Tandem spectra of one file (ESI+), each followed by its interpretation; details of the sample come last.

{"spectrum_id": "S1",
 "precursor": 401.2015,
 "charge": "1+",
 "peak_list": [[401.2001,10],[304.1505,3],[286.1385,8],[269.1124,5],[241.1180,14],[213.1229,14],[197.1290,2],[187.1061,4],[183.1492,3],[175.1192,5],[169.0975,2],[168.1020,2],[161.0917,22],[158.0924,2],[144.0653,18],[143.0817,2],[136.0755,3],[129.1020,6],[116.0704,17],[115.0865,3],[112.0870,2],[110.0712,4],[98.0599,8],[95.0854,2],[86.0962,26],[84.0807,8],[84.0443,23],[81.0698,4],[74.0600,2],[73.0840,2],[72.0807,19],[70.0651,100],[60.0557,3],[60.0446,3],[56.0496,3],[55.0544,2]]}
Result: C17H29N4O7+; most likely C17H28N4O7 as [M+H]+. No structure assigned. Estimated probability 0.98. Eluted at 0.8 min.
Peaks:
- 70.0651: C4H8N+
- 72.0807: C4H10N+
- 84.0443: C4H6NO+
- 84.0807: C5H10N+
- 86.0962: C5H12N+
- 98.0599: C5H8NO+
- 110.0712: C5H8N3+
- 116.0704: C5H10NO2+
- 129.1020: C6H13N2O+
- 144.0653: C6H10NO3+
- 161.0917: C6H13N2O3+
- 175.1192: C6H15N4O2+
- 213.1229: C10H17N2O3+
- 241.1180: C11H17N2O4+
- 269.1124: C12H17N2O5+
- 286.1385: C12H20N3O5+
- 401.2001: C17H29N4O7+ precursor

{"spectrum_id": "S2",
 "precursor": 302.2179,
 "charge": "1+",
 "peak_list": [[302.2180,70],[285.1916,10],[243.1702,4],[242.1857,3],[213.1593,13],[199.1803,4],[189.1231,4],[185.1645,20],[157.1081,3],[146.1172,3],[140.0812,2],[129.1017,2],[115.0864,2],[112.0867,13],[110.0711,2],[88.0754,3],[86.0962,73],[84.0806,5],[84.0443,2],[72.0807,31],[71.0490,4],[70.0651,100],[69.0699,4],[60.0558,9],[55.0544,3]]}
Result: C13H28N5O3+; most likely C13H27N5O3 as [M+H]+. No structure assigned. Likely class: Carboxylic acids and derivatives. Estimated probability 0.98. Eluted at 1.0 min.
Peaks:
- 69.0699: C5H9+
- 70.0651: C4H8N+
- 71.0490: C4H7O+
- 72.0807: C4H10N+
- 84.0806: C5H10N+
- 86.0962: C5H12N+
- 112.0867: C5H10N3+
- 185.1645: C10H21N2O+
- 199.1803: C11H23N2O+
- 213.1593: C11H21N2O2+
- 243.1702: C12H23N2O3+
- 285.1916: C13H25N4O3+
- 302.2180: C13H28N5O3+ precursor

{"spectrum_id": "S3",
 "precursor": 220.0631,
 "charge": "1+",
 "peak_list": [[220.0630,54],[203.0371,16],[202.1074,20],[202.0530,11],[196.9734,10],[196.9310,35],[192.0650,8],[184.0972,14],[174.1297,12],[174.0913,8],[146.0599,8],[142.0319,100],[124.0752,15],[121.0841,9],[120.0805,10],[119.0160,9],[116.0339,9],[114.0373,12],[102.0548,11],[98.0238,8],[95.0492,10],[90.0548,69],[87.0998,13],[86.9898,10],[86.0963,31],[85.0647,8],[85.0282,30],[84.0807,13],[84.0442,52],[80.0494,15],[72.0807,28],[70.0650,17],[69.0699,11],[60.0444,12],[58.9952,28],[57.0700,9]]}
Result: Best ion formula, uncertain: C8H14NO4S+. Likely class: Carboxylic acids and derivatives. Estimated probability 0.89. Eluted at 1.2 min.
Peaks:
- 57.0700: C4H9+
- 58.9952: C2H3S+
- 60.0444: C2H6NO+
- 69.0699: C5H9+
- 70.0650: C4H8N+
- 72.0807: C4H10N+
- 80.0494: C5H6N+
- 84.0442: C4H6NO+
- 84.0807: C5H10N+
- 85.0282: C4H5O2+
- 85.0647: C5H9O+
- 86.0963: C5H12N+
- 86.9898: C3H3OS+
- 90.0548: C3H8NO2+
- 95.0492: C6H7O+
- 98.0238: C4H4NO2+
- 102.0548: C4H8NO2+
- 114.0373: C5H8NS+
- 116.0339: C4H6NO3+
- 119.0160: C4H7O2S+
- 120.0805: C8H10N+
- 124.0752: C7H10NO+
- 142.0319: C6H8NOS+
- 202.0530: C8H12NO3S+
- 203.0371: C8H11O4S+
- 220.0630: C8H14NO4S+ precursor
Ranked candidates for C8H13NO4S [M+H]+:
- COC(=O)C1CSC(CCC(=O)O)N1 (in silico): 0.15
- something else: 0.85

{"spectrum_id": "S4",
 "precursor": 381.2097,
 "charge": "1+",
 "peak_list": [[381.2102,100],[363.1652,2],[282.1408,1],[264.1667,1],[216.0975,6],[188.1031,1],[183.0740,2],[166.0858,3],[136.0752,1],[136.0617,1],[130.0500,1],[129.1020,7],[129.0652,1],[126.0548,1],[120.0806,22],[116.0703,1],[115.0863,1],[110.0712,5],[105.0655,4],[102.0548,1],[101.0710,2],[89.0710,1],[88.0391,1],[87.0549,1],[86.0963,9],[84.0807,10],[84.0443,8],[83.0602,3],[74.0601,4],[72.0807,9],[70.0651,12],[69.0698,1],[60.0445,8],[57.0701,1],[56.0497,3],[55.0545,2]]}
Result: C16H30N4NaO5+; most likely C16H30N4O5 as [M+Na]+. No structure assigned. Likely class: Polypeptides. This ion alone may not settle the call. Estimated probability 0.92. Eluted at 1.4 min.
Peaks:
- 55.0545: C4H7+
- 56.0497: C3H6N+
- 57.0701: C4H9+
- 60.0445: C2H6NO+
- 69.0698: C5H9+
- 70.0651: C4H8N+
- 72.0807: C4H10N+
- 74.0601: C3H8NO+
- 83.0602: C4H7N2+
- 84.0443: C4H6NO+
- 84.0807: C5H10N+
- 86.0963: C5H12N+
- 87.0549: C3H7N2O+
- 89.0710: C3H9N2O+
- 101.0710: C4H9N2O+
- 102.0548: C4H8NO2+
- 105.0655: C3H9N2O2+
- 110.0712: C5H8N3+
- 115.0863: C5H11N2O+
- 116.0703: C5H10NO2+
- 120.0806: C8H10N+
- 126.0548: C6H8NO2+
- 129.0652: C5H9N2O2+
- 129.1020: C6H13N2O+
- 130.0500: C5H8NO3+
- 136.0752: C8H10NO+
- 166.0858: C9H12NO2+
- 183.0740: C6H12N2NaO3+
- 216.0975: C8H14N3O4+
- 282.1408: C11H21N3NaO4+
- 381.2102: C16H30N4NaO5+ precursor

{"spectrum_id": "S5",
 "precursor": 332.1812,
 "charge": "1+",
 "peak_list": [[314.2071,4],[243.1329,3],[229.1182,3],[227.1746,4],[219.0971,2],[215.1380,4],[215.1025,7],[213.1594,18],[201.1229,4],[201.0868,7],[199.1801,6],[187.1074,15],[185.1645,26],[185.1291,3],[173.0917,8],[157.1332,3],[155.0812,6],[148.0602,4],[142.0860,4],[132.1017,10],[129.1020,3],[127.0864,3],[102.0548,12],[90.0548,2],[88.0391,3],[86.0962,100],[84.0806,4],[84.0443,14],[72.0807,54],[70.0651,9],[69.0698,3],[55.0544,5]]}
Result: C14H26N3O6+; most likely C14H25N3O6 as [M+H]+. No structure assigned. Estimated probability 0.98. Eluted at 1.4 min.
Peaks:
- 55.0544: C4H7+
- 70.0651: C4H8N+
- 72.0807: C4H10N+
- 84.0443: C4H6NO+
- 86.0962: C5H12N+
- 102.0548: C4H8NO2+
- 132.1017: C6H14NO2+
- 155.0812: C7H11N2O2+
- 173.0917: C7H13N2O3+
- 185.1645: C10H21N2O+
- 187.1074: C8H15N2O3+
- 199.1801: C11H23N2O+
- 201.0868: C8H13N2O4+
- 201.1229: C9H17N2O3+
- 213.1594: C11H21N2O2+
- 215.1025: C9H15N2O4+
- 227.1746: C12H23N2O2+

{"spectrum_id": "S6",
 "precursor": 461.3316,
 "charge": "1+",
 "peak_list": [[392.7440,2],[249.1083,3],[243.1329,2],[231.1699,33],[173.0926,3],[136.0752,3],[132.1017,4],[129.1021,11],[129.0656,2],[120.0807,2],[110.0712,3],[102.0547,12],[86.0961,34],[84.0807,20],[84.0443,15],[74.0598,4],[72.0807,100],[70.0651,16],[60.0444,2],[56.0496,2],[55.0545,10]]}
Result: The ion is C22H45N4O6+. Estimated probability 0.98. Eluted at 1.6 min.
Peaks:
- 55.0545: C4H7+
- 70.0651: C4H8N+
- 72.0807: C4H10N+
- 84.0443: C4H6NO+
- 84.0807: C5H10N+
- 86.0961: C5H12N+
- 102.0547: C4H8NO2+
- 129.1021: C6H13N2O+
- 132.1017: C6H14NO2+
- 231.1699: C11H23N2O3+
Ranked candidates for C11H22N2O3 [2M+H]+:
- ValylIsoleucine, CCC(C)C(NC(=O)C(N)C(C)C)C(=O)O: 0.19
- Valylleucine, CC(C)CC(NC(=O)C(N)C(C)C)C(=O)O: 0.12
- something else: 0.69

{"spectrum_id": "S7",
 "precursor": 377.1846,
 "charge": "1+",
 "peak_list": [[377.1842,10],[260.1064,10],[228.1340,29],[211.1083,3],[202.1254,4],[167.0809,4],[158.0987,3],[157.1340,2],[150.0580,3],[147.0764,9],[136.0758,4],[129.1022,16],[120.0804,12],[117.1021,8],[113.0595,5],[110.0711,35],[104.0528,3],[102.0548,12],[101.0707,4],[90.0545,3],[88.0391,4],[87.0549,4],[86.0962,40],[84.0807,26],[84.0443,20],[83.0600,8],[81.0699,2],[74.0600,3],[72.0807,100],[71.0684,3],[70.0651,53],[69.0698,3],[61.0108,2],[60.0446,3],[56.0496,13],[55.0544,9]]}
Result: C15H29N4O5S+; most likely C15H28N4O5S as [M+H]+. No structure assigned. Estimated probability 0.93. Eluted at 1.9 min.
Peaks:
- 55.0544: C4H7+
- 56.0496: C3H6N+
- 70.0651: C4H8N+
- 72.0807: C4H10N+
- 83.0600: C4H7N2+
- 84.0443: C4H6NO+
- 84.0807: C5H10N+
- 86.0962: C5H12N+
- 102.0548: C4H8NO2+
- 110.0711: C5H8N3+
- 113.0595: C6H9O2+
- 117.1021: C5H13N2O+
- 120.0804: C8H10N+
- 129.1022: C6H13N2O+
- 147.0764: C5H11N2O3+
- 228.1340: C10H18N3O3+
- 260.1064: C10H18N3O3S+
- 377.1842: C15H29N4O5S+ precursor

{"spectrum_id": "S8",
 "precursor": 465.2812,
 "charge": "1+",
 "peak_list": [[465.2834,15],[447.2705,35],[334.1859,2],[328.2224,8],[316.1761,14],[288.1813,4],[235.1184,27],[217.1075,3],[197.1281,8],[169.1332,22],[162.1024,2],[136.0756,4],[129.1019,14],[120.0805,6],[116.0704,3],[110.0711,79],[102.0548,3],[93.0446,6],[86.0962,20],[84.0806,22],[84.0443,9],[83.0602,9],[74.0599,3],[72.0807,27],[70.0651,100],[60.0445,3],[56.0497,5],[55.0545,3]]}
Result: C22H37N6O5+; most likely C22H36N6O5 as [M+H]+. No structure assigned. Estimated probability 0.96. Eluted at 2.1 min.
Peaks:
- 56.0497: C3H6N+
- 70.0651: C4H8N+
- 72.0807: C4H10N+
- 83.0602: C4H7N2+
- 84.0443: C4H6NO+
- 84.0806: C5H10N+
- 86.0962: C5H12N+
- 93.0446: C5H5N2+
- 110.0711: C5H8N3+
- 120.0805: C8H10N+
- 129.1019: C6H13N2O+
- 169.1332: C9H17N2O+
- 197.1281: C10H17N2O2+
- 235.1184: C11H15N4O2+
- 288.1813: C15H22N5O+
- 316.1761: C16H22N5O2+
- 328.2224: C16H30N3O4+
- 447.2705: C22H35N6O4+
- 465.2834: C22H37N6O5+ precursor
Ranked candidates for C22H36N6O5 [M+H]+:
- CCC(C)C(NC(=O)C(NC(=O)C1CCCN1C(=O)C(N)Cc1cnc[nH]1)C(C)C)C(=O)O (in silico): 0.08
- CC(C)CC(NC(=O)C(NC(=O)C1CCCN1C(=O)C(N)Cc1cnc[nH]1)C(C)C)C(=O)O (in silico): 0.07
- something else: 0.85

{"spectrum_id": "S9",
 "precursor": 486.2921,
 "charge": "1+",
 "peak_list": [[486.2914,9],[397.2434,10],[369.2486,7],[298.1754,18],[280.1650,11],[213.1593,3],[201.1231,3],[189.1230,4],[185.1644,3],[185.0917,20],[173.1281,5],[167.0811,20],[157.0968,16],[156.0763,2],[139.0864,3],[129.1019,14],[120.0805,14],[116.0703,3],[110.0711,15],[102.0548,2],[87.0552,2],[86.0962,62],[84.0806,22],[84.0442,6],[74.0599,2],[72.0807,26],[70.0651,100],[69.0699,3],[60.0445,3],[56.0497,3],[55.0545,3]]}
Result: C22H40N5O7+; most likely C22H39N5O7 as [M+H]+. No structure assigned. Estimated probability 0.92. Eluted at 2.3 min.
Peaks:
- 70.0651: C4H8N+
- 72.0807: C4H10N+
- 84.0442: C4H6NO+
- 84.0806: C5H10N+
- 86.0962: C5H12N+
- 110.0711: C5H8N3+
- 120.0805: C8H10N+
- 129.1019: C6H13N2O+
- 157.0968: C7H13N2O2+
- 167.0811: C8H11N2O2+
- 173.1281: C8H17N2O2+
- 185.0917: C8H13N2O3+
- 280.1650: C14H22N3O3+
- 298.1754: C14H24N3O4+
- 369.2486: C18H33N4O4+
- 397.2434: C19H33N4O5+
- 486.2914: C22H40N5O7+ precursor
Ranked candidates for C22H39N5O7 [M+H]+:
- CCC(C)C(NC(=O)C(CCCCN)NC(=O)C(CCC(=O)O)NC(=O)C1CCCN1)C(=O)O (in silico): 0.07
- CC(C)CC(NC(=O)C(CCCCN)NC(=O)C(CCC(=O)O)NC(=O)C1CCCN1)C(=O)O (in silico): 0.05
- something else: 0.88

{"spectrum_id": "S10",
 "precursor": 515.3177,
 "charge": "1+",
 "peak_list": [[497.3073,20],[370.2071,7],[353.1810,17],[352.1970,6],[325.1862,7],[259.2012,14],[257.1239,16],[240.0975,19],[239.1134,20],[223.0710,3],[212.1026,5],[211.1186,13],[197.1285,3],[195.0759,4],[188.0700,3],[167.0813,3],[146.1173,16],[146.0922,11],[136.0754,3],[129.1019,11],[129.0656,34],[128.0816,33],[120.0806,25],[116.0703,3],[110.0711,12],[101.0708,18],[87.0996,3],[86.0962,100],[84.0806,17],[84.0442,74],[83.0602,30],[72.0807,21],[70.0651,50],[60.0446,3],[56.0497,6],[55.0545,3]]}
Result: C23H43N6O7+; most likely C23H42N6O7 as [M+H]+. No structure assigned. Estimated probability 0.92. Eluted at 2.4 min.
Peaks:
- 56.0497: C3H6N+
- 70.0651: C4H8N+
- 72.0807: C4H10N+
- 83.0602: C4H7N2+
- 84.0442: C4H6NO+
- 84.0806: C5H10N+
- 86.0962: C5H12N+
- 101.0708: C4H9N2O+
- 110.0711: C5H8N3+
- 120.0806: C8H10N+
- 128.0816: C5H10N3O+
- 129.0656: C5H9N2O2+
- 129.1019: C6H13N2O+
- 146.0922: C5H12N3O2+
- 146.1173: C7H16NO2+
- 211.1186: C9H15N4O2+
- 212.1026: C9H14N3O3+
- 239.1134: C10H15N4O3+
- 240.0975: C10H14N3O4+
- 257.1239: C10H17N4O4+
- 259.2012: C13H27N2O3+
- 325.1862: C15H25N4O4+
- 352.1970: C16H26N5O4+
- 353.1810: C16H25N4O5+
- 370.2071: C16H28N5O5+
- 497.3073: C23H41N6O6+

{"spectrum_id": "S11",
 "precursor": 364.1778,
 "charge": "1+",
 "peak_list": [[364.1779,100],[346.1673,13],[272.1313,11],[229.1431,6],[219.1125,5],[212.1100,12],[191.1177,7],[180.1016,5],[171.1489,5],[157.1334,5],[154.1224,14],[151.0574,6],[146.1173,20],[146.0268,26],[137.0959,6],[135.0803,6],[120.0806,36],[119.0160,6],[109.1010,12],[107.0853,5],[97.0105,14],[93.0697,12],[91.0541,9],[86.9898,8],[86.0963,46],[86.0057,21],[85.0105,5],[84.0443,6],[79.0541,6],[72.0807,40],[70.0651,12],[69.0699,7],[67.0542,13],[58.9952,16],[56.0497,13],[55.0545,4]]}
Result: C16H30NO6S+; most likely C16H29NO6S as [M+H]+. No structure assigned. Likely class: Carboxylic acids and derivatives. Estimated probability 0.94. Eluted at 2.4 min.
Peaks:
- 55.0545: C4H7+
- 56.0497: C3H6N+
- 58.9952: C2H3S+
- 67.0542: C5H7+
- 69.0699: C5H9+
- 70.0651: C4H8N+
- 72.0807: C4H10N+
- 79.0541: C6H7+
- 84.0443: C4H6NO+
- 85.0105: C4H5S+
- 86.0057: C3H4NS+
- 86.0963: C5H12N+
- 86.9898: C3H3OS+
- 91.0541: C7H7+
- 93.0697: C7H9+
- 97.0105: C5H5S+
- 107.0853: C8H11+
- 109.1010: C8H13+
- 119.0160: C4H7O2S+
- 120.0806: C8H10N+
- 135.0803: C9H11O+
- 137.0959: C9H13O+
- 146.0268: C5H8NO2S+
- 146.1173: C7H16NO2+
- 151.0574: C9H11S+
- 154.1224: C9H16NO+
- 180.1016: C10H14NO2+
- 212.1100: C11H18NOS+
- 229.1431: C12H21O4+
- 272.1313: C13H22NO3S+
- 346.1673: C16H28NO5S+
- 364.1779: C16H30NO6S+ precursor
Ranked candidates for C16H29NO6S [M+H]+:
- COC(=O)C1CSC(CCCCCCCC(=O)OCC(O)CO)N1 (in silico): 0.17
- something else: 0.83

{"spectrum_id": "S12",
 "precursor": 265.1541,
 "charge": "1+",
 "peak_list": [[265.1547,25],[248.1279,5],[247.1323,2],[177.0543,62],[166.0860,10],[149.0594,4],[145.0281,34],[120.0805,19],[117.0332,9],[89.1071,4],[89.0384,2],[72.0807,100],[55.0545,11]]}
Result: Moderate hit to Feruloylputrescine, COc1cc(C=CC(=O)NCCCCN)ccc1O; C14H20N2O3 as [M+H]+. The formula is firmer than the structure. Ambiguous: Valylphenylalanine (CC(C)C(N)C(O)=NC(Cc1ccccc1)C(=O)O) fits too. Eluted at 2.5 min.
Peaks:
- 72.0807: C4H10N+
- 89.0384: C7H5+
- 89.1071: C4H13N2+
- 117.0332: C8H5O+
- 145.0281: C9H5O2+
- 149.0594: C9H9O2+
- 177.0543: C10H9O3+
- 248.1279: C14H18NO3+
- 265.1547: C14H21N2O3+ precursor

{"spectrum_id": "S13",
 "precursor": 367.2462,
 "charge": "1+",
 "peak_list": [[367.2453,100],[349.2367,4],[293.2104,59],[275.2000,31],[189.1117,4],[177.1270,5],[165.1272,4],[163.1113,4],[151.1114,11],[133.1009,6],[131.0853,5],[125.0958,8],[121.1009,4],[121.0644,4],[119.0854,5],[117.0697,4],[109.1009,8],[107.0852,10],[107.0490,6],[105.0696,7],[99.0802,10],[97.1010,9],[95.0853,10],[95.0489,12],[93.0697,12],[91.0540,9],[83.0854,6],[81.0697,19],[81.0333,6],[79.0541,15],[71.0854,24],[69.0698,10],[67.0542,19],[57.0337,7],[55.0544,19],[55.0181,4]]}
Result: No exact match. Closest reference: FA 18:2;O3 ([M+H-H2O]+ 311.2217), shifted by +56.0262 (+C3H4O). Ion formula C21H35O5+. Treat the relationship as a lead only. Eluted at 2.8 min.
Peaks:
- 55.0544: C4H7+
- 67.0542: C5H7+
- 69.0698: C5H9+
- 79.0541: C6H7+
- 81.0697: C6H9+
- 83.0854: C6H11+
- 91.0540: C7H7+
- 93.0697: C7H9+
- 95.0489: C6H7O+
- 95.0853: C7H11+
- 97.1010: C7H13+
- 105.0696: C8H9+
- 107.0852: C8H11+
- 109.1009: C8H13+
- 117.0697: C9H9+
- 119.0854: C9H11+
- 121.1009: C9H13+
- 125.0958: C8H13O+
- 131.0853: C10H11+
- 133.1009: C10H13+
- 151.1114: C10H15O+
- 163.1113: C11H15O+
- 165.1272: C11H17O+
- 177.1270: C12H17O+
- 275.2000: C18H27O2+
- 293.2104: C18H29O3+
- 349.2367: C21H33O4+
- 367.2453: C21H35O5+ precursor

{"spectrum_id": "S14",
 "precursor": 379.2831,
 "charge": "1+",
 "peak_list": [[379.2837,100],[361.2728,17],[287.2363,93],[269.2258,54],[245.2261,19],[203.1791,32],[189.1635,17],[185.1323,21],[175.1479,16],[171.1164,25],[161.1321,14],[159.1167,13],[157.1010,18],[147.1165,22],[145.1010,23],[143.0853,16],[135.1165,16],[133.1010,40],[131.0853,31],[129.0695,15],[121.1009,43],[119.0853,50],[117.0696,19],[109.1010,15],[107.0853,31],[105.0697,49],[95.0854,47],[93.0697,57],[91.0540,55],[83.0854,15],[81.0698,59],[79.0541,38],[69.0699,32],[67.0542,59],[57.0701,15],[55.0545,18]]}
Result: The ion is C23H39O4+. Estimated probability 1.00. Eluted at 3.1 min.
Peaks:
- 55.0545: C4H7+
- 57.0701: C4H9+
- 67.0542: C5H7+
- 69.0699: C5H9+
- 79.0541: C6H7+
- 81.0698: C6H9+
- 83.0854: C6H11+
- 91.0540: C7H7+
- 93.0697: C7H9+
- 95.0854: C7H11+
- 105.0697: C8H9+
- 107.0853: C8H11+
- 109.1010: C8H13+
- 117.0696: C9H9+
- 119.0853: C9H11+
- 121.1009: C9H13+
- 129.0695: C10H9+
- 131.0853: C10H11+
- 133.1010: C10H13+
- 135.1165: C10H15+
- 143.0853: C11H11+
- 145.1010: C11H13+
- 147.1165: C11H15+
- 157.1010: C12H13+
- 159.1167: C12H15+
- 161.1321: C12H17+
- 171.1164: C13H15+
- 175.1479: C13H19+
- 185.1323: C14H17+
- 189.1635: C14H21+
- 203.1791: C15H23+
- 245.2261: C18H29+
- 269.2258: C20H29+
- 287.2363: C20H31O+
- 361.2728: C23H37O3+
- 379.2837: C23H39O4+ precursor

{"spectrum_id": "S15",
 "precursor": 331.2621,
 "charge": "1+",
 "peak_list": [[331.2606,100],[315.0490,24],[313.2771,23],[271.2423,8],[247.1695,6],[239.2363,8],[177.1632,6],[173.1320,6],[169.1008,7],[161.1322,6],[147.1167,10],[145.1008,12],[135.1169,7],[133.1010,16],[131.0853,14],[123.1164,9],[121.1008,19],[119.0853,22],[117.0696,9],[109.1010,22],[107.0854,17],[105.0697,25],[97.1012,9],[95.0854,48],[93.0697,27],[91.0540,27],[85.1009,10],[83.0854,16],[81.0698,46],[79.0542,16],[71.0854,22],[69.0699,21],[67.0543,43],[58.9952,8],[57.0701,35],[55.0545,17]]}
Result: The ion is C22H35O2+. Estimated probability 0.99. Eluted at 3.3 min.
Peaks:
- 55.0545: C4H7+
- 57.0701: C4H9+
- 67.0543: C5H7+
- 69.0699: C5H9+
- 71.0854: C5H11+
- 79.0542: C6H7+
- 81.0698: C6H9+
- 83.0854: C6H11+
- 85.1009: C6H13+
- 91.0540: C7H7+
- 93.0697: C7H9+
- 95.0854: C7H11+
- 97.1012: C7H13+
- 105.0697: C8H9+
- 107.0854: C8H11+
- 109.1010: C8H13+
- 117.0696: C9H9+
- 119.0853: C9H11+
- 121.1008: C9H13+
- 123.1164: C9H15+
- 131.0853: C10H11+
- 133.1010: C10H13+
- 135.1169: C10H15+
- 145.1008: C11H13+
- 147.1167: C11H15+
- 161.1322: C12H17+
- 169.1008: C13H13+
- 173.1320: C13H17+
- 177.1632: C13H21+
- 239.2363: C16H31O+
- 247.1695: C16H23O2+
- 271.2423: C20H31+
- 331.2606: C22H35O2+ precursor

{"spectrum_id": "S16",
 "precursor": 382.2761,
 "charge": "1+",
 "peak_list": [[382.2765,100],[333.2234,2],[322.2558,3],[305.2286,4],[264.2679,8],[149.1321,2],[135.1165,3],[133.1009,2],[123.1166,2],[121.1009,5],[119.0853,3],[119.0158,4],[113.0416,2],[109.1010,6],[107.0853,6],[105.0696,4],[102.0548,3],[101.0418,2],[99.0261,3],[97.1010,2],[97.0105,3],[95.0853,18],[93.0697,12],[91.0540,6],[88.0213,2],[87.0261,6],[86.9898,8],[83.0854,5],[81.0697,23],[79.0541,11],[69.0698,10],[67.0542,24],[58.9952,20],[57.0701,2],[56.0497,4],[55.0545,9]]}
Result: Best ion formula, uncertain: C22H40NO2S+. Estimated probability 0.51. Eluted at 3.4 min.
Peaks:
- 55.0545: C4H7+
- 56.0497: C3H6N+
- 57.0701: C4H9+
- 58.9952: C2H3S+
- 67.0542: C5H7+
- 69.0698: C5H9+
- 79.0541: C6H7+
- 81.0697: C6H9+
- 83.0854: C6H11+
- 86.9898: C3H3OS+
- 87.0261: C4H7S+
- 88.0213: C3H6NS+
- 91.0540: C7H7+
- 93.0697: C7H9+
- 95.0853: C7H11+
- 97.0105: C5H5S+
- 97.1010: C7H13+
- 99.0261: C5H7S+
- 101.0418: C5H9S+
- 102.0548: C4H8NO2+
- 105.0696: C8H9+
- 107.0853: C8H11+
- 109.1010: C8H13+
- 113.0416: C6H9S+
- 119.0158: C4H7O2S+
- 119.0853: C9H11+
- 121.1009: C9H13+
- 123.1166: C9H15+
- 133.1009: C10H13+
- 135.1165: C10H15+
- 149.1321: C11H17+
- 264.2679: C18H34N+
- 305.2286: C20H33S+
- 322.2558: C20H36NS+
- 333.2234: C21H33OS+
- 382.2765: C22H40NO2S+ precursor
Ranked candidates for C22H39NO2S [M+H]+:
- CCCCCC=CCC=CCCCCCCCC1NC(C(=O)OC)CS1 (in silico): 0.15
- something else: 0.85

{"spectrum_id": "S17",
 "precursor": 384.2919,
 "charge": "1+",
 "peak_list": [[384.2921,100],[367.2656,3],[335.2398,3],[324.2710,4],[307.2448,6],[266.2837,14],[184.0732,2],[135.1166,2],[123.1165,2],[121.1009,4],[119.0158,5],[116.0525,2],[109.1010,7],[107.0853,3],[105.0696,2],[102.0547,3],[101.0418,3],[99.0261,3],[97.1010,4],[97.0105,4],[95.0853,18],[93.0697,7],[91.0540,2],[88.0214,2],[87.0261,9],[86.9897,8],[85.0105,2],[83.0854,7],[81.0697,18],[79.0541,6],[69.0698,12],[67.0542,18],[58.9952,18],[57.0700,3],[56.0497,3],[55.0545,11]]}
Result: Best ion formula, uncertain: C22H42NO2S+. Estimated probability 0.67. Eluted at 3.5 min.
Peaks:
- 55.0545: C4H7+
- 56.0497: C3H6N+
- 57.0700: C4H9+
- 58.9952: C2H3S+
- 67.0542: C5H7+
- 69.0698: C5H9+
- 79.0541: C6H7+
- 81.0697: C6H9+
- 83.0854: C6H11+
- 85.0105: C4H5S+
- 86.9897: C3H3OS+
- 87.0261: C4H7S+
- 88.0214: C3H6NS+
- 91.0540: C7H7+
- 93.0697: C7H9+
- 95.0853: C7H11+
- 97.0105: C5H5S+
- 97.1010: C7H13+
- 99.0261: C5H7S+
- 101.0418: C5H9S+
- 102.0547: C4H8NO2+
- 105.0696: C8H9+
- 107.0853: C8H11+
- 109.1010: C8H13+
- 116.0525: C5H10NS+
- 119.0158: C4H7O2S+
- 121.1009: C9H13+
- 123.1165: C9H15+
- 135.1166: C10H15+
- 266.2837: C18H36N+
- 307.2448: C20H35S+
- 324.2710: C20H38NS+
- 335.2398: C21H35OS+
- 367.2656: C22H39O2S+
- 384.2921: C22H42NO2S+ precursor
Ranked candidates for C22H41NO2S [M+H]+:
- CCCCCCCCC=CCCCCCCCC1NC(C(=O)OC)CS1 (in silico): 0.19
- something else: 0.81

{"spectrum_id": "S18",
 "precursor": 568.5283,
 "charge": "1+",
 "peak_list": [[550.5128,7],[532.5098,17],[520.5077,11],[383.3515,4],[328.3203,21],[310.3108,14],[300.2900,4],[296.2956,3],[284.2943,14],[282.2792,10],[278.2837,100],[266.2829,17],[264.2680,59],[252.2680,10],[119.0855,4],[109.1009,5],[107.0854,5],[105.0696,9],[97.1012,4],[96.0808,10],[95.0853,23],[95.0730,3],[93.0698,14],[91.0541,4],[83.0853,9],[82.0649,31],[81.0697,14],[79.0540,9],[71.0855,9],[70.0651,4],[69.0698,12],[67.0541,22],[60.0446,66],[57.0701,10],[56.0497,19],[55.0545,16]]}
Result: The ion is C35H70NO4+. Estimated probability 1.00. Eluted at 4.0 min.
Peaks:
- 55.0545: C4H7+
- 56.0497: C3H6N+
- 57.0701: C4H9+
- 60.0446: C2H6NO+
- 67.0541: C5H7+
- 69.0698: C5H9+
- 71.0855: C5H11+
- 79.0540: C6H7+
- 81.0697: C6H9+
- 82.0649: C5H8N+
- 83.0853: C6H11+
- 91.0541: C7H7+
- 93.0698: C7H9+
- 95.0853: C7H11+
- 96.0808: C6H10N+
- 97.1012: C7H13+
- 105.0696: C8H9+
- 107.0854: C8H11+
- 109.1009: C8H13+
- 252.2680: C17H34N+
- 264.2680: C18H34N+
- 266.2829: C18H36N+
- 278.2837: C19H36N+
- 282.2792: C18H36NO+
- 284.2943: C18H38NO+
- 300.2900: C18H38NO2+
- 310.3108: C20H40NO+
- 328.3203: C20H42NO2+
- 520.5077: C34H66NO2+
- 532.5098: C35H66NO2+

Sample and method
Organism or sample type: Mus musculus
Instrument: Q Exactive
Preparation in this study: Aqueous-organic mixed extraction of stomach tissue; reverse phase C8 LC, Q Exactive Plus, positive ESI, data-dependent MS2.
Sample metadata: time: 12 days; stomach position: middle; method: C8 reverse phase, positive ESI, Q Exactive Plus, ddMS2; material: stomach tissue; health: uninfected
Title: Mice GIMap Stomach Positive
Accession: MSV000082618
